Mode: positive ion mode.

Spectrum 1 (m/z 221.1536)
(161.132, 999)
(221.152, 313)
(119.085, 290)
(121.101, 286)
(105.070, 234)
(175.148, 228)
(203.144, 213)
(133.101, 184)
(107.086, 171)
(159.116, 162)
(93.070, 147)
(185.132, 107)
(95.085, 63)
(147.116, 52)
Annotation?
C14H21O2+; most likely C14H20O2 as [M+H]+. No structure assigned. (p = 0.84). RT = 2.9 min.
Fragment ions: m/z 93.070 C7H9+; m/z 95.085 C7H11+; m/z 105.070 C8H9+; m/z 107.086 C8H11+; m/z 119.085 C9H11+; m/z 121.101 C9H13+; m/z 133.101 C10H13+; m/z 147.116 C11H15+; m/z 159.116 C12H15+; m/z 161.132 C12H17+; m/z 175.148 C13H19+; m/z 185.132 C14H17+; m/z 203.144 C14H19O+; m/z 221.152 C14H21O2+ (precursor)

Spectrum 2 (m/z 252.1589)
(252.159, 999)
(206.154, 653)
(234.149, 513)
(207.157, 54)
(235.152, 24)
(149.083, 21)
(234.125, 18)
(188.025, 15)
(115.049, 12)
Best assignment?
C14H22NO3+; most likely C14H21NO3 as [M+H]+. No structure assigned. (p = 0.93). RT = 3.0 min.
Candidates for C14H21NO3 [M+H]+, with the chance of each: CC(C)CC(NCCc1ccc(O)cc1)C(=O)O, p=0.10; 8-(5-hydroxy-6-methyl-2-pyridinyl)octanoic acid, Cc1nc(CCCCCCCC(=O)O)ccc1O, p=0.06; 2-[(2-hydroxy-2-phenylethyl)amino]-4-methylpentanoic acid, CC(C)CC(NCC(O)c1ccccc1)C(=O)O, p=0.05; none of these, p=0.79
Fragment ions: m/z 206.154 C13H20NO+; m/z 234.149 C14H20NO2+; m/z 252.159 C14H22NO3+ (precursor)

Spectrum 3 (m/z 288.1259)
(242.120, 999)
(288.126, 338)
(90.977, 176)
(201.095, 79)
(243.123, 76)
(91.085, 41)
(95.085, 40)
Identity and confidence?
Composition C13H22NO4S+; not identified further. Likely class: Carboxylic acids and derivatives. (p = 0.91). RT = 3.1 min.
Fragment ions: m/z 95.085 C7H11+; m/z 201.095 C10H17O2S+; m/z 242.120 C12H20NO2S+; m/z 288.126 C13H22NO4S+ (precursor)

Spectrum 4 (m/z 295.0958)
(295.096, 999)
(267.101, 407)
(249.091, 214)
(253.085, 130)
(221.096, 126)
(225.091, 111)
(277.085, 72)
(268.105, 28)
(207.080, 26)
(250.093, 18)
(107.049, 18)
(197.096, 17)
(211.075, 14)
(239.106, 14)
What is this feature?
Composition C18H15O4+; not identified further. (p = 1.00). RT = 3.4 min.
Fragment ions: m/z 107.049 C7H7O+; m/z 197.096 C14H13O+; m/z 207.080 C15H11O+; m/z 221.096 C16H13O+; m/z 225.091 C15H13O2+; m/z 249.091 C17H13O2+; m/z 253.085 C16H13O3+; m/z 267.101 C17H15O3+; m/z 277.085 C18H13O3+; m/z 295.096 C18H15O4+ (precursor)

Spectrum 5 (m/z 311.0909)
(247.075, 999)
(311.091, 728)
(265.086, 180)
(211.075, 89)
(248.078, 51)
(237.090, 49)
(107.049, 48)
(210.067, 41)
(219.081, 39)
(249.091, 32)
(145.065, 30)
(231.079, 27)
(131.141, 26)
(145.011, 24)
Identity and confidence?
Composition C18H15O5+; not identified further. (p = 1.00). RT = 3.2 min.
Fragment ions: m/z 107.049 C7H7O+; m/z 211.075 C14H11O2+; m/z 237.090 C16H13O2+; m/z 247.075 C17H11O2+; m/z 265.086 C17H13O3+; m/z 311.091 C18H15O5+ (precursor)

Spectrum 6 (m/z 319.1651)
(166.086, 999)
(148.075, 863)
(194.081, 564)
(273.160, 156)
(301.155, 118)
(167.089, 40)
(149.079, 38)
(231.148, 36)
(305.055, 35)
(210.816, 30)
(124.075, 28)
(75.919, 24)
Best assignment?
C17H23N2O4+; most likely C17H22N2O4 as [M+H]+. No structure assigned. (p = 0.95). RT = 3.5 min.
Fragment ions: m/z 148.075 C9H10NO+; m/z 166.086 C9H12NO2+; m/z 194.081 C10H12NO3+; m/z 273.160 C16H21N2O2+; m/z 301.155 C17H21N2O3+

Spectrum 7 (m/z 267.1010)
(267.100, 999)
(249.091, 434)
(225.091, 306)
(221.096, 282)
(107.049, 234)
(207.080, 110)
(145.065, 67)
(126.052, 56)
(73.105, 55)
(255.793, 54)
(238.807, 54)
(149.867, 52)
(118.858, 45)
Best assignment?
Composition C17H15O3+; not identified further. (p = 1.00). RT = 3.4 min.
Fragment ions: m/z 107.049 C7H7O+; m/z 145.065 C10H9O+; m/z 207.080 C15H11O+; m/z 221.096 C16H13O+; m/z 225.091 C15H13O2+; m/z 249.091 C17H13O2+; m/z 267.100 C17H15O3+ (precursor)

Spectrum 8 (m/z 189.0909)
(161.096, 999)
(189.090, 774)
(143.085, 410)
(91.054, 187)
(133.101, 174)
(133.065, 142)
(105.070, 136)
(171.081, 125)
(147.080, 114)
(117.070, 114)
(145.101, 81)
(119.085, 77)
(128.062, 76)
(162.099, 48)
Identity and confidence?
Composition C12H13O2+; not identified further. (p = 1.00). RT = 2.7 min.
Fragment ions: m/z 91.054 C7H7+; m/z 105.070 C8H9+; m/z 117.070 C9H9+; m/z 119.085 C9H11+; m/z 133.065 C9H9O+; m/z 133.101 C10H13+; m/z 143.085 C11H11+; m/z 145.101 C11H13+; m/z 147.080 C10H11O+; m/z 161.096 C11H13O+; m/z 171.081 C12H11O+; m/z 189.090 C12H13O2+ (precursor)

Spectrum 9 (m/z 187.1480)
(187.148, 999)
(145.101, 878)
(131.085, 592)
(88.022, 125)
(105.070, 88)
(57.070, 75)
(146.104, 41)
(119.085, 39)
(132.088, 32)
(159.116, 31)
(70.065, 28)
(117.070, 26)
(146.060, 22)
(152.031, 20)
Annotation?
Composition C14H19+; not identified further. (p = 1.00). RT = 3.0 min.
Fragment ions: m/z 57.070 C4H9+; m/z 105.070 C8H9+; m/z 119.085 C9H11+; m/z 131.085 C10H11+; m/z 145.101 C11H13+; m/z 187.148 C14H19+ (precursor)

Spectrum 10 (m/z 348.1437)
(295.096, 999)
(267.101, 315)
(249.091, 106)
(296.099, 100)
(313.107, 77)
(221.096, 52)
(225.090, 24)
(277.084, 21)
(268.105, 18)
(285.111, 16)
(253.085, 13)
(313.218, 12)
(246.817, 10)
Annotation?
Composition C18H22NO6+; not identified further. (p = 0.99). RT = 3.4 min.
Fragment ions: m/z 221.096 C16H13O+; m/z 249.091 C17H13O2+; m/z 267.101 C17H15O3+; m/z 295.096 C18H15O4+; m/z 313.107 C18H17O5+

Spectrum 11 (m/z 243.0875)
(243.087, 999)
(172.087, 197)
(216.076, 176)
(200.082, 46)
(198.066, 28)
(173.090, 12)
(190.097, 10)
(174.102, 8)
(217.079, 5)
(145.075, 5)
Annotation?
[M+H]+ of lumichrome (C12H10N4O2); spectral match. Cc1cc2nc3nc(O)nc(O)c3nc2cc1C. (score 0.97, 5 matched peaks). RT = 3.2 min.
Fragment ions: m/z 172.087 C10H10N3+; m/z 198.066 C11H8N3O+; m/z 200.082 C11H10N3O+; m/z 216.076 C11H10N3O2+; m/z 243.087 C12H11N4O2+ (precursor)

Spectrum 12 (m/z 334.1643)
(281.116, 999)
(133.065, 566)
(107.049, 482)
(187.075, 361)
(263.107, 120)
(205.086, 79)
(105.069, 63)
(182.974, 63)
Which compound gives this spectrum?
Composition C18H24NO5+; not identified further. (p = 1.00). RT = 3.3 min.
Fragment ions: m/z 105.069 C8H9+; m/z 107.049 C7H7O+; m/z 133.065 C9H9O+; m/z 187.075 C12H11O2+; m/z 205.086 C12H13O3+; m/z 263.107 C18H15O2+; m/z 281.116 C18H17O3+

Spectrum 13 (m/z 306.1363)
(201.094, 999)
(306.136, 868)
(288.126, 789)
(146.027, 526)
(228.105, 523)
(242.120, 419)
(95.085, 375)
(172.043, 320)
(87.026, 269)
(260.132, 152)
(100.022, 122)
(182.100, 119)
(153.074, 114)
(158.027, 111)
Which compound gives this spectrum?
C13H24NO5S+; most likely C13H23NO5S as [M+H]+. No structure assigned. (p = 0.99). RT = 3.1 min.
Fragment ions: m/z 87.026 C4H7S+; m/z 95.085 C7H11+; m/z 100.022 C4H6NS+; m/z 146.027 C5H8NO2S+; m/z 153.074 C9H13S+; m/z 158.027 C6H8NO2S+; m/z 172.043 C7H10NO2S+; m/z 182.100 C10H16NS+; m/z 201.094 C10H17O2S+; m/z 228.105 C11H18NO2S+; m/z 242.120 C12H20NO2S+; m/z 260.132 C12H22NO3S+; m/z 288.126 C13H22NO4S+; m/z 306.136 C13H24NO5S+ (precursor)

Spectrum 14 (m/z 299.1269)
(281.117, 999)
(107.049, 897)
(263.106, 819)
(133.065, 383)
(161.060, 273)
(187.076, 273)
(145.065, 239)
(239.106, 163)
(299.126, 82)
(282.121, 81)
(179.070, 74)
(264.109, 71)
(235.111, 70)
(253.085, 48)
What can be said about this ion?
Level 2: Enterolactone | C18H18O4 | [M+H]+ | O=C1OCC(Cc2cccc(O)c2)C1Cc1cccc(O)c1 Regioisomers cannot be ruled out by MS2. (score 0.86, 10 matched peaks). RT = 3.3 min.
Fragment ions: m/z 107.049 C7H7O+ (piece *Cc1cccc(O)c1); m/z 133.065 C9H9O+; m/z 145.065 C10H9O+; m/z 161.060 C10H9O2+; m/z 179.070 C10H11O3+; m/z 187.076 C12H11O2+; m/z 235.111 C17H15O+; m/z 239.106 C16H15O2+; m/z 263.106 C18H15O2+; m/z 281.117 C18H17O3+; m/z 299.126 C18H19O4+ (precursor)

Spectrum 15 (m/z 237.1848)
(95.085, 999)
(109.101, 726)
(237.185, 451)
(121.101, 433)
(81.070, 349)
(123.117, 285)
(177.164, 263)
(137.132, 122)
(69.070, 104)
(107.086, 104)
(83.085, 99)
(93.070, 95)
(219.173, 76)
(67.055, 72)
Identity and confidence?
Composition C15H25O2+; not identified further. (p = 1.00). RT = 3.5 min.
Fragment ions: m/z 67.055 C5H7+; m/z 69.070 C5H9+; m/z 81.070 C6H9+; m/z 83.085 C6H11+; m/z 93.070 C7H9+; m/z 95.085 C7H11+; m/z 107.086 C8H11+; m/z 109.101 C8H13+; m/z 121.101 C9H13+; m/z 123.117 C9H15+; m/z 137.132 C10H17+; m/z 177.164 C13H21+; m/z 219.173 C15H23O+; m/z 237.185 C15H25O2+ (precursor)

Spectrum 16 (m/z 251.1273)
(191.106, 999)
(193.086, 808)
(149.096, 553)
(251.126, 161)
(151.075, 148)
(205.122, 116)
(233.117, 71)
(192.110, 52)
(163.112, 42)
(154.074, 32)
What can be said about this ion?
C14H19O4+; most likely C14H18O4 as [M+H]+. No structure assigned. (p = 0.95). RT = 3.3 min.
Fragment ions: m/z 149.096 C10H13O+; m/z 151.075 C9H11O2+; m/z 163.112 C11H15O+; m/z 191.106 C12H15O2+; m/z 193.086 C11H13O3+; m/z 205.122 C13H17O2+; m/z 233.117 C14H17O3+; m/z 251.126 C14H19O4+ (precursor)

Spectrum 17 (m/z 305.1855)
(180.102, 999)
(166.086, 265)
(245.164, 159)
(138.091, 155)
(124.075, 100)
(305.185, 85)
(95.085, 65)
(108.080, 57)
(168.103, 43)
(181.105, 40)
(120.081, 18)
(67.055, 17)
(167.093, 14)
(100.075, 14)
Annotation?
Composition C17H25N2O3+; not identified further. (p = 0.98). RT = 3.3 min.
Fragment ions: m/z 95.085 C7H11+; m/z 108.080 C7H10N+; m/z 124.075 C7H10NO+; m/z 138.091 C8H12NO+; m/z 166.086 C9H12NO2+; m/z 168.103 C9H14NO2+; m/z 180.102 C10H14NO2+; m/z 245.164 C15H21N2O+; m/z 305.185 C17H25N2O3+ (precursor)

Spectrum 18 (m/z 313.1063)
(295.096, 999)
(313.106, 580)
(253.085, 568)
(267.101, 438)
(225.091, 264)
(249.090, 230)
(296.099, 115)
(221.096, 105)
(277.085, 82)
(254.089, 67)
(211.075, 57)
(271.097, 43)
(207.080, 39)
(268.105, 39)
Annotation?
C18H17O5+; most likely C18H16O5 as [M+H]+. No structure assigned. (p = 0.90). RT = 3.4 min.
Fragment ions: m/z 211.075 C14H11O2+; m/z 221.096 C16H13O+; m/z 225.091 C15H13O2+; m/z 249.090 C17H13O2+; m/z 253.085 C16H13O3+; m/z 267.101 C17H15O3+; m/z 271.097 C16H15O4+; m/z 277.085 C18H13O3+; m/z 295.096 C18H15O4+; m/z 313.106 C18H17O5+ (precursor)

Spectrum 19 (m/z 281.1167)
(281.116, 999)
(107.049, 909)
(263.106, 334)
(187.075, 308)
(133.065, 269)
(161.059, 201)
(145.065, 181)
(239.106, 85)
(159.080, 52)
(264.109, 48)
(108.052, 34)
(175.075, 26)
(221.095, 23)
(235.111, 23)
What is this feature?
Composition C18H17O3+; not identified further. (p = 1.00). RT = 3.2 min.
Fragment ions: m/z 107.049 C7H7O+; m/z 133.065 C9H9O+; m/z 145.065 C10H9O+; m/z 159.080 C11H11O+; m/z 161.059 C10H9O2+; m/z 187.075 C12H11O2+; m/z 239.106 C16H15O2+; m/z 263.106 C18H15O2+; m/z 281.116 C18H17O3+ (precursor)

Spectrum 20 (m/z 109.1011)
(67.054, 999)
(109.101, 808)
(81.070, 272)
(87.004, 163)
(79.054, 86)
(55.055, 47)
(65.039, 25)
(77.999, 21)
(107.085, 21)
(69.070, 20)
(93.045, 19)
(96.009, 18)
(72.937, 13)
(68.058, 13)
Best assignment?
Composition C8H13+; not identified further. (p = 1.00). RT = 3.4 min.
Fragment ions: m/z 55.055 C4H7+; m/z 67.054 C5H7+; m/z 79.054 C6H7+; m/z 81.070 C6H9+; m/z 109.101 C8H13+ (precursor)

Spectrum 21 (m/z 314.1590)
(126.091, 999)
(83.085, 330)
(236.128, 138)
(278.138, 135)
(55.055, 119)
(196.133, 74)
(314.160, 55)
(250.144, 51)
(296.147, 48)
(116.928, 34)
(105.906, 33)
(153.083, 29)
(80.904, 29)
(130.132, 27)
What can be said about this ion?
Composition C15H24NO6+; not identified further. (p = 0.97). RT = 3.3 min.
Fragment ions: m/z 55.055 C4H7+; m/z 83.085 C6H11+; m/z 126.091 C7H12NO+; m/z 196.133 C11H18NO2+; m/z 236.128 C13H18NO3+; m/z 250.144 C14H20NO3+; m/z 278.138 C15H20NO4+; m/z 314.160 C15H24NO6+ (precursor)

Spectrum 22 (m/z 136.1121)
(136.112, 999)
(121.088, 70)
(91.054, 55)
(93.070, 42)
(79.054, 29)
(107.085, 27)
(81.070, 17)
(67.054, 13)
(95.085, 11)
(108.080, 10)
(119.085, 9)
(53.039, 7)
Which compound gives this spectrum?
Composition C9H14N+; not identified further. (p = 1.00). RT = 2.8 min.
Fragment ions: m/z 53.039 C4H5+; m/z 67.054 C5H7+; m/z 79.054 C6H7+; m/z 81.070 C6H9+; m/z 91.054 C7H7+; m/z 93.070 C7H9+; m/z 95.085 C7H11+; m/z 107.085 C8H11+; m/z 108.080 C7H10N+; m/z 119.085 C9H11+; m/z 121.088 C8H11N+•; m/z 136.112 C9H14N+ (precursor)

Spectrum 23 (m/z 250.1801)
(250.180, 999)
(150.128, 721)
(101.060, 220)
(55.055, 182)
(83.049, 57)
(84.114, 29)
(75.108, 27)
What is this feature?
Composition C15H24NO2+; not identified further. (p = 1.00). RT = 2.9 min.
Fragment ions: m/z 55.055 C4H7+; m/z 83.049 C5H7O+; m/z 101.060 C5H9O2+; m/z 150.128 C10H16N+; m/z 250.180 C15H24NO2+ (precursor)

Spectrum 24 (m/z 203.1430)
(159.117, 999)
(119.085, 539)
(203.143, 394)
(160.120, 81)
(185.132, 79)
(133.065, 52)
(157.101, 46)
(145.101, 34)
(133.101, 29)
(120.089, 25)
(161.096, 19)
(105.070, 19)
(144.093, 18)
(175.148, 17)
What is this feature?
Composition C14H19O+; not identified further. Possibly formed in the source. (p = 0.99). RT = 2.9 min.
Fragment ions: m/z 119.085 C9H11+; m/z 133.065 C9H9O+; m/z 157.101 C12H13+; m/z 159.117 C12H15+; m/z 185.132 C14H17+; m/z 203.143 C14H19O+ (precursor)

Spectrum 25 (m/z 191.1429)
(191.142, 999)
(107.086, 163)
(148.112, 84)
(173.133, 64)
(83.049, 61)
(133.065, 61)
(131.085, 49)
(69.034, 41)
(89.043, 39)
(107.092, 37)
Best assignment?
C13H19O+; most likely C13H18O as [M+H]+. No structure assigned. (p = 0.92). RT = 3.6 min.
Candidates for C13H18O [M+H]+, with the chance of each: Damascenone, CC=CC(=O)C1=C(C)C=CCC1(C)C, p=0.25; 3-methyl-1-(3-tricyclo[3.2.1.02,4]octanyl)but-2-en-1-one, CC(C)=CC(=O)C1C2C3CCC(C3)C12, p=0.11; 3,7,9-trimethyldeca-2,4,6,8-tetraenal, CC(C)=CC(C)=CC=CC(C)=CC=O, p=0.06; 4-[(E)-but-2-enylidene]-3,5,5-trimethylcyclohex-2-en-1-one, CC=CC=C1C(C)=CC(=O)CC1(C)C, p=0.06; 6,10-dimethylundeca-3,5,7,9-tetraen-2-one, CC(=O)C=CC=C(C)C=CC=C(C)C, p=0.05; none of these, p=0.47
Fragment ions: m/z 69.034 C4H5O+; m/z 83.049 C5H7O+; m/z 107.086 C8H11+; m/z 131.085 C10H11+; m/z 133.065 C9H9O+; m/z 173.133 C13H17+; m/z 191.142 C13H19O+ (precursor)

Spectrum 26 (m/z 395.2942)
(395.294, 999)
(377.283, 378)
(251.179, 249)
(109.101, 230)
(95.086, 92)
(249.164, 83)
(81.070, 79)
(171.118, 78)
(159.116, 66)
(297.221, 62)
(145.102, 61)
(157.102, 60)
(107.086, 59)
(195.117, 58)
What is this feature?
Composition C27H39O2+; not identified further. Likely class: Steroids and steroid derivatives. (p = 0.99). RT = 3.4 min.
Fragment ions: m/z 81.070 C6H9+; m/z 95.086 C7H11+; m/z 107.086 C8H11+; m/z 109.101 C8H13+; m/z 145.102 C11H13+; m/z 157.102 C12H13+; m/z 159.116 C12H15+; m/z 171.118 C13H15+; m/z 195.117 C15H15+; m/z 249.164 C19H21+; m/z 251.179 C19H23+; m/z 297.221 C21H29O+; m/z 377.283 C27H37O+; m/z 395.294 C27H39O2+ (precursor)

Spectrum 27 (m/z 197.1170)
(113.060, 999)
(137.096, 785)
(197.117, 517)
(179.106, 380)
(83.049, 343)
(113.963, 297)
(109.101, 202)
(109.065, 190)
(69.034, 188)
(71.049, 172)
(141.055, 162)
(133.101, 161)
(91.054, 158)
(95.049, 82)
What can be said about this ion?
Composition C11H17O3+; not identified further. (p = 0.99). RT = 3.0 min.
Fragment ions: m/z 69.034 C4H5O+; m/z 71.049 C4H7O+; m/z 83.049 C5H7O+; m/z 91.054 C7H7+; m/z 95.049 C6H7O+; m/z 109.065 C7H9O+; m/z 109.101 C8H13+; m/z 113.060 C6H9O2+; m/z 133.101 C10H13+; m/z 137.096 C9H13O+; m/z 141.055 C7H9O3+; m/z 179.106 C11H15O2+; m/z 197.117 C11H17O3+ (precursor)

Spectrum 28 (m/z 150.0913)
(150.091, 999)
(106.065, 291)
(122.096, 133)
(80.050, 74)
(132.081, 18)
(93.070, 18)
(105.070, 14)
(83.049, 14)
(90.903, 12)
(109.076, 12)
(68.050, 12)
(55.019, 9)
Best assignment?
Composition C9H12NO+; not identified further. (p = 1.00). RT = 3.2 min.
Fragment ions: m/z 68.050 C4H6N+; m/z 80.050 C5H6N+; m/z 83.049 C5H7O+; m/z 93.070 C7H9+; m/z 105.070 C8H9+; m/z 106.065 C7H8N+; m/z 122.096 C8H12N+; m/z 132.081 C9H10N+; m/z 150.091 C9H12NO+ (precursor)

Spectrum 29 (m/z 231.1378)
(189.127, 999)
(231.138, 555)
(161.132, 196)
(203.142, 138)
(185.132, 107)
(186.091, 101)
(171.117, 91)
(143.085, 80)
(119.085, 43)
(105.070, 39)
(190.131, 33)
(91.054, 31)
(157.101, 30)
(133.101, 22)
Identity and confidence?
Composition C15H19O2+; not identified further. (p = 1.00). RT = 3.0 min.
Fragment ions: m/z 119.085 C9H11+; m/z 143.085 C11H11+; m/z 161.132 C12H17+; m/z 171.117 C13H15+; m/z 185.132 C14H17+; m/z 189.127 C13H17O+; m/z 203.142 C14H19O+; m/z 231.138 C15H19O2+ (precursor)

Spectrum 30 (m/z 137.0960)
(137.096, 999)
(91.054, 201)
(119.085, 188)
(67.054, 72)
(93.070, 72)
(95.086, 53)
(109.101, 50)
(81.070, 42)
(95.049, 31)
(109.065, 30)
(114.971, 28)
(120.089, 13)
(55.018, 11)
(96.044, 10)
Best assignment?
Composition C9H13O+; not identified further. (p = 1.00). RT = 2.7 min.
Fragment ions: m/z 55.018 C3H3O+; m/z 67.054 C5H7+; m/z 81.070 C6H9+; m/z 91.054 C7H7+; m/z 93.070 C7H9+; m/z 95.049 C6H7O+; m/z 95.086 C7H11+; m/z 109.065 C7H9O+; m/z 109.101 C8H13+; m/z 119.085 C9H11+; m/z 137.096 C9H13O+ (precursor)

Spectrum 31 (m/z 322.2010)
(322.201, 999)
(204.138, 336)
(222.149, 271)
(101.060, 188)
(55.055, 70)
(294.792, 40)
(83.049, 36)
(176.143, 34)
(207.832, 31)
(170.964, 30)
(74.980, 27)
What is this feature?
Composition C18H28NO4+; not identified further. (p = 1.00). RT = 2.8 min.
Fragment ions: m/z 55.055 C4H7+; m/z 83.049 C5H7O+; m/z 101.060 C5H9O2+; m/z 176.143 C12H18N+; m/z 204.138 C13H18NO+; m/z 222.149 C13H20NO2+; m/z 322.201 C18H28NO4+ (precursor)

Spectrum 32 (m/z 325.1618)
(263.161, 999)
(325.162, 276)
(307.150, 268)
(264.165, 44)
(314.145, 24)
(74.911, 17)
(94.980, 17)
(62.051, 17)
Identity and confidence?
C15H26NaO6+; most likely C15H26O6 as [M+Na]+. No structure assigned. (p = 0.99). RT = 2.9 min.
Fragment ions: m/z 263.161 C14H24NaO3+; m/z 307.150 C15H24NaO5+; m/z 325.162 C15H26NaO6+ (precursor)

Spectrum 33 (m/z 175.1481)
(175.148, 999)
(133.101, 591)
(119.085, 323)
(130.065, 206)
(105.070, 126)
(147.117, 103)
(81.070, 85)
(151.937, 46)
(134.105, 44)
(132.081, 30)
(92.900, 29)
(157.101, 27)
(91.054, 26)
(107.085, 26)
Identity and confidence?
Composition C13H19+; not identified further. (p = 0.98). RT = 3.2 min.
Fragment ions: m/z 81.070 C6H9+; m/z 91.054 C7H7+; m/z 105.070 C8H9+; m/z 107.085 C8H11+; m/z 119.085 C9H11+; m/z 133.101 C10H13+; m/z 147.117 C11H15+; m/z 175.148 C13H19+ (precursor)

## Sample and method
Organism: Rattus
Mass spectrometer: Q Exactive
Preparation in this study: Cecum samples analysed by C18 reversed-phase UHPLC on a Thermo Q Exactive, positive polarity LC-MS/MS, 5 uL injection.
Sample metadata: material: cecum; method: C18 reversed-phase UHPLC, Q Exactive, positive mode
Title: SEED - Rat Cecum
Keywords: SEED, CMI, rat, cecum
